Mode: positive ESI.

{"Spectrum": "F1", "Precursor": 704.0454, "PrecursorCharge": "1+", "mz": [644.0113,645.0154,424.9231,350.9042,575.9133,602.0344,517.9017,480.9341,318.6721,687.9622], "RelativeIntensity": [100,22,7,7,6,5,5,5,5,5], "label": ["C18H18ClF3NO19+ (loss of CH4N2O)","","","","C12H6ClF3NO20+","","","","",""]}
Assignment: Ion C19H22ClF3N3O20+; neutral C19H21ClF3N3O20, RDBE 9; structure open. Retention time: 0.5 min.

{"Spectrum": "F2", "Precursor": 815.6979, "PrecursorCharge": "1+", "mz": [184.0720,553.5371,552.5355,554.5459,327.3167,326.3021,191.9089,185.0816,534.5388,431.7845,720.1003,284.8155,582.2656,420.7099,232.9194,309.3142,500.7912,517.1908,472.7325], "RelativeIntensity": [100,14,13,10,7,5,5,5,5,5,4,4,4,4,3,3,3,3,3], "label": ["","","C35H70NO3+","","","","","","","","","","","","","","","",""]}
Assignment: Lipid: SM 42:1;O2 (C47H95N2O6P, [M+H]+). Retention time: 8.6 min.

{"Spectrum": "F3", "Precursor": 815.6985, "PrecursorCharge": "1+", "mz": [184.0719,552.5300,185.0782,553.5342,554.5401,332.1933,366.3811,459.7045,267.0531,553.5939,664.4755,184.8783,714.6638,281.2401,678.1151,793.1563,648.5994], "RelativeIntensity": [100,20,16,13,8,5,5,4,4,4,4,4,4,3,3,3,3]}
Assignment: SM 42:1;O2, C47H95N2O6P, [M+H]+; sphingomyelin by its class-specific fragments. Retention time: 8.6 min.

{"Spectrum": "F4", "Precursor": 815.6971, "PrecursorCharge": "1+", "mz": [184.0716,552.5359,553.5338,554.5499,185.0728,327.9269,492.5947,356.1722,272.1614,403.9305,507.9499,715.5623,168.0590,421.0187,468.7099,176.1510,251.2265,557.7291,651.7855,679.0229,534.5241], "RelativeIntensity": [100,24,20,9,8,5,5,5,5,5,5,5,4,4,4,4,4,4,4,4,4], "label": ["","C35H70NO3+","","C35H72NO3+","","","","","C10H27NO5P+","","","","","","","","","","","",""]}
Assignment: [M+H]+ of SM 42:1;O2, C47H95N2O6P (rule-based lipid annotation). Retention time: 8.6 min.

{"Spectrum": "F5", "Precursor": 815.7014, "PrecursorCharge": "1+", "mz": [184.0737,552.5394,553.5359,185.0746,554.5439,534.5478,302.8198,381.0206,243.0709,575.7590,125.0037,216.8841,308.2980,395.2311,448.9699,176.9868,655.7634,228.1309,595.5677], "RelativeIntensity": [100,25,17,11,6,5,5,5,5,5,5,5,5,4,4,4,4,4,4], "label": ["C5H15NO4P+","","","","","","","","","","","","","","","","","",""]}
Assignment: Fragments are those of a sphingomyelin. Mass fits SM 42:1;O2, C47H95N2O6P, as [M+H]+. Retention time: 8.7 min.

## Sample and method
MS platform: impact
Run type: blank
Method: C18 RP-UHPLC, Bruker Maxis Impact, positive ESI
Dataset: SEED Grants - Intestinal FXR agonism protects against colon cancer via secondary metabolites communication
Tags: SEED Grants, Mouse, GNPS, Metabolomics
